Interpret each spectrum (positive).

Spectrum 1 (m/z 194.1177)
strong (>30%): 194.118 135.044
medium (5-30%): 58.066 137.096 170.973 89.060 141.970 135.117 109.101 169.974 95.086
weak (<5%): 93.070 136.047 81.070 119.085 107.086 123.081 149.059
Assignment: Composition C11H16NO2+; not identified further. Observed at 6.8 min.
Structure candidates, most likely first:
- (3-carboxyphenyl)methyl-trimethylazanium, C[N+](C)(C)Cc1cccc(C(=O)O)c1 as [M]+, p=0.41
- 1,3-Benzodioxolylbutanamine, CCC(N)Cc1ccc2c(c1)OCO2 as [M+H]+, p=0.13
- (4-carboxyphenyl)methyl-trimethylazanium, C[N+](C)(C)Cc1ccc(C(=O)O)cc1 as [M]+, p=0.11
- none of these, p=0.35
Peak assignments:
- m/z 194.118 C11H16NO2+ precursor
- m/z 149.059 C9H9O2+ loss of C2H7N
- m/z 137.096 C9H13O+ loss of C2H3NO
- m/z 135.117 C10H15+ loss of CHNO2
- m/z 135.044 C8H7O2+ loss of C3H9N
- m/z 123.081 C8H11O+ loss of C3H5NO
- m/z 119.085 C9H11+ loss of C2H5NO2
- m/z 109.101 C8H13+ loss of C3H3NO2
- m/z 107.086 C8H11+ loss of C3H5NO2
- m/z 95.086 C7H11+ loss of C4H5NO2
- m/z 93.070 C7H9+
- m/z 81.070 C6H9+
- m/z 58.066 C3H8N+

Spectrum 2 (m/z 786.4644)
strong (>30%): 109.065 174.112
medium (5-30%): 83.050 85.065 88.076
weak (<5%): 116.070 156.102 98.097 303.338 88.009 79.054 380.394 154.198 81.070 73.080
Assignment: [M+H]+ of C40H67NO14. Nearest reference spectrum Turimycin H-5, COC1C(O)CC(=O)OC(C)CC=CC=CC(O)C(C)CC(CC=O)C1OC1OC(C)C(OC2CC(C)(O)C(OC(=O)CC(C)C)C(C)O2)C(N(C)C)C1O; the fit is partial, so an isomer is as likely. Class: Organooxygen compounds. Observed at 6.9 min.
Peak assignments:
- m/z 174.112 C8H16NO3+
- m/z 156.102 C8H14NO2+
- m/z 116.070 C5H10NO2+
- m/z 109.065 C7H9O+
- m/z 98.097 C6H12N+
- m/z 88.076 C4H10NO+
- m/z 85.065 C5H9O+
- m/z 83.050 C5H7O+
- m/z 81.070 C6H9+
- m/z 79.054 C6H7+

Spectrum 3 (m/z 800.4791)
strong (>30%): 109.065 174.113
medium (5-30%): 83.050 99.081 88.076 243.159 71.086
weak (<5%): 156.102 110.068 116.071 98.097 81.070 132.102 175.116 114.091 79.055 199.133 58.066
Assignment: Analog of Turimycin H-5 (COC1C(O)CC(=O)OC(C)CC=CC=CC(O)C(C)CC(CC=O)C1OC1OC(C)C(OC2CC(C)(O)C(OC(=O)CC(C)C)C(C)O2)C(N(C)C)C1O); mass difference +14.0157, +CH2. 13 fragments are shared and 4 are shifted. So [M+H]+ of C41H69NO14. Most simply one more CH2 (methylated form or homolog), position undetermined. Observed at 6.9 min.
Peak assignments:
- m/z 243.159 C13H23O4+
- m/z 199.133 C11H19O3+
- m/z 174.113 C8H16NO3+
- m/z 156.102 C8H14NO2+
- m/z 132.102 C6H14NO2+
- m/z 116.071 C5H10NO2+
- m/z 114.091 C6H12NO+
- m/z 109.065 C7H9O+
- m/z 99.081 C6H11O+
- m/z 98.097 C6H12N+
- m/z 88.076 C4H10NO+
- m/z 83.050 C5H7O+
- m/z 81.070 C6H9+
- m/z 79.055 C6H7+
- m/z 71.086 C5H11+
- m/z 58.066 C3H8N+

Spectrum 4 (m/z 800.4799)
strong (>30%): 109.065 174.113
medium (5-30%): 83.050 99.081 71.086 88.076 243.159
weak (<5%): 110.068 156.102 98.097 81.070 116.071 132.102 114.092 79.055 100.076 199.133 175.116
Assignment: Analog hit: Turimycin H-5 | COC1C(O)CC(=O)OC(C)CC=CC=CC(O)C(C)CC(CC=O)C1OC1OC(C)C(OC2CC(C)(O)C(OC(=O)CC(C)C)C(C)O2)C(N(C)C)C1O | [M+H]+ | delta +14.0157 | +CH2. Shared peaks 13, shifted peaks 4. Formula C41H69NO14, [M+H]+. Suggests one more CH2 (methylated form or homolog). Observed at 7.0 min.
Peak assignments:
- m/z 243.159 C13H23O4+
- m/z 199.133 C11H19O3+
- m/z 174.113 C8H16NO3+
- m/z 156.102 C8H14NO2+
- m/z 132.102 C6H14NO2+
- m/z 116.071 C5H10NO2+
- m/z 114.092 C6H12NO+
- m/z 109.065 C7H9O+
- m/z 100.076 C5H10NO+
- m/z 99.081 C6H11O+
- m/z 98.097 C6H12N+
- m/z 88.076 C4H10NO+
- m/z 83.050 C5H7O+
- m/z 81.070 C6H9+
- m/z 79.055 C6H7+
- m/z 71.086 C5H11+

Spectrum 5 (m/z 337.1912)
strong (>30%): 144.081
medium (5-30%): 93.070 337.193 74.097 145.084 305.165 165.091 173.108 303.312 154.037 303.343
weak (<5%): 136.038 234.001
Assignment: C21H24N2O2, seen as [M+H]+. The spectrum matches Catharanthine, CCC1=CC2CN3CCc4c([nH]c5ccccc45)C(C(=O)OC)(C2)C13 (MSI level 2). Observed at 7.0 min.
Peak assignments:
- m/z 337.193 C21H25N2O2+ precursor
- m/z 173.108 C11H13N2+
- m/z 165.091 C10H13O2+
- m/z 144.081 C10H10N+
- m/z 93.070 C7H9+

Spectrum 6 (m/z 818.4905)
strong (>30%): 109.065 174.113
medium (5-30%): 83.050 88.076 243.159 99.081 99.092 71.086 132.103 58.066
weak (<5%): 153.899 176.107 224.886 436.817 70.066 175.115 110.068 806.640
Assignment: Ion C41H72NO15+, likely [M+H]+ of C41H71NO15; structure open. Observed at 7.0 min.
Peak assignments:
- m/z 243.159 C13H23O4+
- m/z 176.107 C11H14NO+
- m/z 174.113 C8H16NO3+
- m/z 132.103 C6H14NO2+
- m/z 109.065 C7H9O+
- m/z 99.081 C6H11O+
- m/z 88.076 C4H10NO+
- m/z 83.050 C5H7O+
- m/z 71.086 C5H11+
- m/z 70.066 C4H8N+
- m/z 58.066 C3H8N+

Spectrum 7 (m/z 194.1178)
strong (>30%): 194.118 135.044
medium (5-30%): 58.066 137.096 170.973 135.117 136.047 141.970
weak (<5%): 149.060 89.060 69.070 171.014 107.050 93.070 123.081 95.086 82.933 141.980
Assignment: Ion C11H16NO2+, likely [M+H]+ of C11H15NO2; structure open. Observed at 7.0 min.
Peak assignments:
- m/z 194.118 C11H16NO2+ precursor
- m/z 149.060 C9H9O2+ loss of C2H7N
- m/z 137.096 C9H13O+ loss of C2H3NO
- m/z 135.117 C10H15+ loss of CHNO2
- m/z 135.044 C8H7O2+ loss of C3H9N
- m/z 123.081 C8H11O+ loss of C3H5NO
- m/z 107.050 C7H7O+ loss of C4H9NO
- m/z 95.086 C7H11+ loss of C4H5NO2
- m/z 93.070 C7H9+
- m/z 69.070 C5H9+
- m/z 58.066 C3H8N+

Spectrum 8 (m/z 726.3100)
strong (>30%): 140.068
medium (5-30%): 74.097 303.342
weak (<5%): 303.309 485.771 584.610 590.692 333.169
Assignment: Not annotated. Observed at 7.1 min.

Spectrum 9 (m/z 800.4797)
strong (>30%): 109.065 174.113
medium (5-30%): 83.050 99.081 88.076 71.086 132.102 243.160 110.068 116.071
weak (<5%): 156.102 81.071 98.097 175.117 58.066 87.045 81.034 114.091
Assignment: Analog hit: Turimycin H-5 | COC1C(O)CC(=O)OC(C)CC=CC=CC(O)C(C)CC(CC=O)C1OC1OC(C)C(OC2CC(C)(O)C(OC(=O)CC(C)C)C(C)O2)C(N(C)C)C1O | [M+H]+ | delta +14.0157 | +CH2. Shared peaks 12, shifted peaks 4. Ion C41H70NO14+, neutral C41H69NO14. Reads as one more CH2 (methylated form or homolog). Observed at 7.1 min.
Peak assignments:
- m/z 243.160 C13H23O4+
- m/z 174.113 C8H16NO3+
- m/z 156.102 C8H14NO2+
- m/z 132.102 C6H14NO2+
- m/z 116.071 C5H10NO2+
- m/z 114.091 C6H12NO+
- m/z 109.065 C7H9O+
- m/z 99.081 C6H11O+
- m/z 98.097 C6H12N+
- m/z 88.076 C4H10NO+
- m/z 87.045 C4H7O2+
- m/z 83.050 C5H7O+
- m/z 81.071 C6H9+
- m/z 81.034 C5H5O+
- m/z 71.086 C5H11+
- m/z 58.066 C3H8N+

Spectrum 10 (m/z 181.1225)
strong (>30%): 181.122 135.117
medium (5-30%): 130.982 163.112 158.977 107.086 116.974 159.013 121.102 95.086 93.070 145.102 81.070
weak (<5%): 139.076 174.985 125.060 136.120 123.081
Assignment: Ion C11H17O2+, likely [M+H]+ of C11H16O2; structure open. Observed at 7.2 min.
Structure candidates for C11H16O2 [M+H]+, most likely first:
- Dihydroactinidiolide, CC1(C)CCCC2(C)OC(=O)C=C12, p=0.48
- none of these, p=0.52
Peak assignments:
- m/z 181.122 C11H17O2+ precursor
- m/z 163.112 C11H15O+ loss of H2O
- m/z 145.102 C11H13+ loss of 2 H2O
- m/z 139.076 C8H11O2+ loss of C3H6
- m/z 135.117 C10H15+ loss of CH2O2
- m/z 125.060 C7H9O2+ loss of C4H8
- m/z 123.081 C8H11O+ loss of C3H6O
- m/z 121.102 C9H13+ loss of C2H4O2
- m/z 107.086 C8H11+ loss of C3H6O2
- m/z 95.086 C7H11+ loss of C4H6O2
- m/z 93.070 C7H9+ loss of C4H8O2
- m/z 81.070 C6H9+

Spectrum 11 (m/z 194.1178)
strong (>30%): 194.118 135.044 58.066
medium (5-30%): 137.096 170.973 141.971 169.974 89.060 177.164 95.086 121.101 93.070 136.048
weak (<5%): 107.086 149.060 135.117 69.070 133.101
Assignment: Composition C11H16NO2+; not identified further. Observed at 7.3 min.
Structure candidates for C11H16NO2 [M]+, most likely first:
- (4-carboxyphenyl)methyl-trimethylazanium, C[N+](C)(C)Cc1ccc(C(=O)O)cc1, p=0.30
- none of these, p=0.70
Peak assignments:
- m/z 194.118 C11H16NO2+ precursor
- m/z 149.060 C9H9O2+ loss of C2H7N
- m/z 137.096 C9H13O+ loss of C2H3NO
- m/z 135.117 C10H15+ loss of CHNO2
- m/z 135.044 C8H7O2+ loss of C3H9N
- m/z 133.101 C10H13+ loss of CH3NO2
- m/z 121.101 C9H13+ loss of C2H3NO2
- m/z 107.086 C8H11+ loss of C3H5NO2
- m/z 95.086 C7H11+ loss of C4H5NO2
- m/z 93.070 C7H9+
- m/z 69.070 C5H9+
- m/z 58.066 C3H8N+

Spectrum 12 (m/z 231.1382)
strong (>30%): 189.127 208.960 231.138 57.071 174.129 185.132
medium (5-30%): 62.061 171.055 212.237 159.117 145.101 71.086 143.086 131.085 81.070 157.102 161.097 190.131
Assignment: Composition C15H19O2+; not identified further. Observed at 7.3 min.
Peak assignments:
- m/z 231.138 C15H19O2+ precursor
- m/z 189.127 C13H17O+ loss of C2H2O
- m/z 185.132 C14H17+ loss of CH2O2
- m/z 161.097 C11H13O+ loss of C4H6O
- m/z 159.117 C12H15+ loss of C3H4O2
- m/z 157.102 C12H13+ loss of C3H6O2
- m/z 145.101 C11H13+ loss of C4H6O2
- m/z 143.086 C11H11+ loss of C4H8O2
- m/z 131.085 C10H11+
- m/z 81.070 C6H9+
- m/z 71.086 C5H11+
- m/z 57.071 C4H9+

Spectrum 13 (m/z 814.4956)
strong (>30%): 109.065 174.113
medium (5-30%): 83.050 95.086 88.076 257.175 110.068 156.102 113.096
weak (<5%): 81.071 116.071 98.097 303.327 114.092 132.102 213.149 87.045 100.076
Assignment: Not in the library, but it fragments like Turimycin H-5 (COC1C(O)CC(=O)OC(C)CC=CC=CC(O)C(C)CC(CC=O)C1OC1OC(C)C(OC2CC(C)(O)C(OC(=O)CC(C)C)C(C)O2)C(N(C)C)C1O) offset by +28.0313 = +C2H4. (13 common, 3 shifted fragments) Formula C42H71NO14, [M+H]+. Observed at 7.3 min.
Peak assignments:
- m/z 257.175 C14H25O4+
- m/z 213.149 C12H21O3+
- m/z 174.113 C8H16NO3+
- m/z 156.102 C8H14NO2+
- m/z 132.102 C6H14NO2+
- m/z 116.071 C5H10NO2+
- m/z 114.092 C6H12NO+
- m/z 113.096 C7H13O+
- m/z 109.065 C7H9O+
- m/z 100.076 C5H10NO+
- m/z 98.097 C6H12N+
- m/z 88.076 C4H10NO+
- m/z 87.045 C4H7O2+
- m/z 83.050 C5H7O+
- m/z 81.071 C6H9+

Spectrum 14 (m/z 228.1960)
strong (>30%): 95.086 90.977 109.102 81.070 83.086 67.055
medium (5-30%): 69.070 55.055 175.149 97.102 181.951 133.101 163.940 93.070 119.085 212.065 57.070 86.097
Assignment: Composition C13H26NO2+; not identified further. Observed at 7.4 min.
Peak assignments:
- m/z 175.149 C13H19+ loss of 2 H2O + NH3
- m/z 133.101 C10H13+ loss of C3H13NO2
- m/z 119.085 C9H11+
- m/z 109.102 C8H13+
- m/z 97.102 C7H13+
- m/z 95.086 C7H11+
- m/z 93.070 C7H9+
- m/z 86.097 C5H12N+
- m/z 83.086 C6H11+
- m/z 81.070 C6H9+
- m/z 69.070 C5H9+
- m/z 67.055 C5H7+
- m/z 57.070 C4H9+
- m/z 55.055 C4H7+

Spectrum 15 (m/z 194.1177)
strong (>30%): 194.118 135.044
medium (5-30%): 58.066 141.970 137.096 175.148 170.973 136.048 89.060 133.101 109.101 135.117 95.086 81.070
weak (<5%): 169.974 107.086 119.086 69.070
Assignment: Composition C11H16NO2+; not identified further. Observed at 7.4 min.
Structure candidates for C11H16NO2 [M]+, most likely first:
- (4-carboxyphenyl)methyl-trimethylazanium, C[N+](C)(C)Cc1ccc(C(=O)O)cc1, p=0.30
- none of these, p=0.70
Peak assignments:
- m/z 194.118 C11H16NO2+ precursor
- m/z 137.096 C9H13O+ loss of C2H3NO
- m/z 135.117 C10H15+ loss of CHNO2
- m/z 135.044 C8H7O2+ loss of C3H9N
- m/z 133.101 C10H13+ loss of CH3NO2
- m/z 119.086 C9H11+ loss of C2H5NO2
- m/z 109.101 C8H13+ loss of C3H3NO2
- m/z 107.086 C8H11+ loss of C3H5NO2
- m/z 95.086 C7H11+ loss of C4H5NO2
- m/z 81.070 C6H9+
- m/z 69.070 C5H9+
- m/z 58.066 C3H8N+

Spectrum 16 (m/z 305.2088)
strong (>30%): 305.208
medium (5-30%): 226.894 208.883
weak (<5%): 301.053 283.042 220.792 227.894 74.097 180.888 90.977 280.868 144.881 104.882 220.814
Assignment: Unknown. Observed at 7.4 min.

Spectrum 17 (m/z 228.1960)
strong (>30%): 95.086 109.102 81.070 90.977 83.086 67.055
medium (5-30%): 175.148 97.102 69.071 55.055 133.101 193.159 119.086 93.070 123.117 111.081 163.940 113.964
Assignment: Composition C13H26NO2+; not identified further. Observed at 7.4 min.
Peak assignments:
- m/z 193.159 C13H21O+ loss of H2O + NH3
- m/z 175.148 C13H19+ loss of 2 H2O + NH3
- m/z 133.101 C10H13+ loss of C3H13NO2
- m/z 123.117 C9H15+
- m/z 119.086 C9H11+
- m/z 111.081 C7H11O+
- m/z 109.102 C8H13+
- m/z 97.102 C7H13+
- m/z 95.086 C7H11+
- m/z 93.070 C7H9+
- m/z 83.086 C6H11+
- m/z 81.070 C6H9+
- m/z 69.071 C5H9+
- m/z 67.055 C5H7+
- m/z 55.055 C4H7+

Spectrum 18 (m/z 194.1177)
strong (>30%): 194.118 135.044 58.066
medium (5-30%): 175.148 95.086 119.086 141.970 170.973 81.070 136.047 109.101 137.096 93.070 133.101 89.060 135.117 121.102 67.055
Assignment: Composition C11H16NO2+; not identified further. Observed at 7.5 min.
Structure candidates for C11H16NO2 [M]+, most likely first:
- (4-carboxyphenyl)methyl-trimethylazanium, C[N+](C)(C)Cc1ccc(C(=O)O)cc1, p=0.30
- (3-carboxyphenyl)methyl-trimethylazanium, C[N+](C)(C)Cc1cccc(C(=O)O)c1, p=0.28
- none of these, p=0.42
Peak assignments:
- m/z 194.118 C11H16NO2+ precursor
- m/z 137.096 C9H13O+ loss of C2H3NO
- m/z 135.117 C10H15+ loss of CHNO2
- m/z 135.044 C8H7O2+ loss of C3H9N
- m/z 133.101 C10H13+ loss of CH3NO2
- m/z 121.102 C9H13+ loss of C2H3NO2
- m/z 119.086 C9H11+ loss of C2H5NO2
- m/z 109.101 C8H13+ loss of C3H3NO2
- m/z 95.086 C7H11+ loss of C4H5NO2
- m/z 93.070 C7H9+
- m/z 81.070 C6H9+
- m/z 67.055 C5H7+
- m/z 58.066 C3H8N+

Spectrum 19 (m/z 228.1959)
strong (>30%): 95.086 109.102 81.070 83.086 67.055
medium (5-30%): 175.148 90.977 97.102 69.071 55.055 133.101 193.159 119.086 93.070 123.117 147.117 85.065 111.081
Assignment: Composition C13H26NO2+; not identified further. Likely class: Fatty Acyls. Observed at 7.5 min.
Peak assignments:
- m/z 193.159 C13H21O+ loss of H2O + NH3
- m/z 175.148 C13H19+ loss of 2 H2O + NH3
- m/z 147.117 C11H15+ loss of C2H11NO2
- m/z 133.101 C10H13+ loss of C3H13NO2
- m/z 123.117 C9H15+
- m/z 119.086 C9H11+
- m/z 111.081 C7H11O+
- m/z 109.102 C8H13+
- m/z 97.102 C7H13+
- m/z 95.086 C7H11+
- m/z 93.070 C7H9+
- m/z 85.065 C5H9O+
- m/z 83.086 C6H11+
- m/z 81.070 C6H9+
- m/z 69.071 C5H9+
- m/z 67.055 C5H7+
- m/z 55.055 C4H7+

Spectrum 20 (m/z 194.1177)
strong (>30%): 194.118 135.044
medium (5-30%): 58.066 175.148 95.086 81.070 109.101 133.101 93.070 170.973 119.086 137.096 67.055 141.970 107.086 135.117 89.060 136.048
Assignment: Composition C11H16NO2+; not identified further. Observed at 7.6 min.
Peak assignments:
- m/z 194.118 C11H16NO2+ precursor
- m/z 137.096 C9H13O+ loss of C2H3NO
- m/z 135.117 C10H15+ loss of CHNO2
- m/z 135.044 C8H7O2+ loss of C3H9N
- m/z 133.101 C10H13+ loss of CH3NO2
- m/z 119.086 C9H11+ loss of C2H5NO2
- m/z 109.101 C8H13+ loss of C3H3NO2
- m/z 107.086 C8H11+ loss of C3H5NO2
- m/z 95.086 C7H11+ loss of C4H5NO2
- m/z 93.070 C7H9+
- m/z 81.070 C6H9+
- m/z 67.055 C5H7+
- m/z 58.066 C3H8N+

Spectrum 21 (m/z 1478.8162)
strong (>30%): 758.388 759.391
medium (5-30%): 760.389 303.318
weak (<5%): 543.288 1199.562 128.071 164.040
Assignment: Unassigned. Observed at 7.6 min.

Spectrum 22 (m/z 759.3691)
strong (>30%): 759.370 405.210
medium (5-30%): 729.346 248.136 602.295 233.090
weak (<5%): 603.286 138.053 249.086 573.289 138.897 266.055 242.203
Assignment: No annotation. Observed at 7.8 min.

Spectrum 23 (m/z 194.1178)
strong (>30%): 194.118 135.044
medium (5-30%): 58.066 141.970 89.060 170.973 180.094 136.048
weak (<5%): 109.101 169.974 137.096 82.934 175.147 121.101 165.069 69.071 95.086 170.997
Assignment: Ion C11H16NO2+, likely [M+H]+ of C11H15NO2; structure open. Observed at 8.0 min.
Peak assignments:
- m/z 194.118 C11H16NO2+ precursor
- m/z 137.096 C9H13O+ loss of C2H3NO
- m/z 135.044 C8H7O2+ loss of C3H9N
- m/z 121.101 C9H13+ loss of C2H3NO2
- m/z 109.101 C8H13+ loss of C3H3NO2
- m/z 95.086 C7H11+ loss of C4H5NO2
- m/z 69.071 C5H9+
- m/z 58.066 C3H8N+

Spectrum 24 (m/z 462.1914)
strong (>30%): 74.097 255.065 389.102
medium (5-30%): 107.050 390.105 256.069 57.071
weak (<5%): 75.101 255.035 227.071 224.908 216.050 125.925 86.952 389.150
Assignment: Unassigned. Observed at 8.1 min.

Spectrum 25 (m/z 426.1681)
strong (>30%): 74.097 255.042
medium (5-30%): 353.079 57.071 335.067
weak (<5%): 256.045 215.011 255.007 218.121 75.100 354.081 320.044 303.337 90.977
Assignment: Unassigned. Observed at 8.1 min.

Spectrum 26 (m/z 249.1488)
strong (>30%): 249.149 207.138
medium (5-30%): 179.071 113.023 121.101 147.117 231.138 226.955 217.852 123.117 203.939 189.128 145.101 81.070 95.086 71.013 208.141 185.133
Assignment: Composition C15H21O3+; not identified further. Observed at 8.2 min.
Peak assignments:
- m/z 249.149 C15H21O3+ precursor
- m/z 231.138 C15H19O2+ loss of H2O
- m/z 207.138 C13H19O2+ loss of C2H2O
- m/z 189.128 C13H17O+ loss of C2H4O2
- m/z 185.133 C14H17+ loss of CH2O2 + H2O
- m/z 179.071 C10H11O3+ loss of C5H10
- m/z 147.117 C11H15+
- m/z 145.101 C11H13+
- m/z 123.117 C9H15+
- m/z 121.101 C9H13+
- m/z 113.023 C5H5O3+
- m/z 95.086 C7H11+
- m/z 81.070 C6H9+
- m/z 71.013 C3H3O2+

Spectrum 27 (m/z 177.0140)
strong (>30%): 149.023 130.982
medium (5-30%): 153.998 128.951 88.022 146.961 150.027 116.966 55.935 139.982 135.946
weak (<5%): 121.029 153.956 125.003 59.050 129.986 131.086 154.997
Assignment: Unknown. Observed at 8.2 min.

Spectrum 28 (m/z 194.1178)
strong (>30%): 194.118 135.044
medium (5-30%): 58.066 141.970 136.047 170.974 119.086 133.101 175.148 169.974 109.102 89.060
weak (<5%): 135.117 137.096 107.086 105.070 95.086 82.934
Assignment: Composition C11H16NO2+; not identified further. Observed at 8.2 min.
Structure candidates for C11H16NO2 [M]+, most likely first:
- (4-carboxyphenyl)methyl-trimethylazanium, C[N+](C)(C)Cc1ccc(C(=O)O)cc1, p=0.30
- none of these, p=0.70
Peak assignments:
- m/z 194.118 C11H16NO2+ precursor
- m/z 137.096 C9H13O+ loss of C2H3NO
- m/z 135.117 C10H15+ loss of CHNO2
- m/z 135.044 C8H7O2+ loss of C3H9N
- m/z 133.101 C10H13+ loss of CH3NO2
- m/z 119.086 C9H11+ loss of C2H5NO2
- m/z 109.102 C8H13+ loss of C3H3NO2
- m/z 107.086 C8H11+ loss of C3H5NO2
- m/z 105.070 C8H9+ loss of C3H7NO2
- m/z 95.086 C7H11+ loss of C4H5NO2
- m/z 58.066 C3H8N+

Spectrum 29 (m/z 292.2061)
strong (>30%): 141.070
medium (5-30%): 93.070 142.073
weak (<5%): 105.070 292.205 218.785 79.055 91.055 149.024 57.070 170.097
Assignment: Composition C21H26N+; not identified further. Observed at 8.3 min.
Peak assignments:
- m/z 292.205 C21H26N+ precursor
- m/z 141.070 C11H9+
- m/z 93.070 C7H9+

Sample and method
Instrument: Q Exactive HF
Preparation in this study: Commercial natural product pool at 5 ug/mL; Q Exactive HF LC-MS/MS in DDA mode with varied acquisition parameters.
Dose: 5 ug/mL
Method: DDA, isolation window setting 3
Material: commercial natural products pool
Title: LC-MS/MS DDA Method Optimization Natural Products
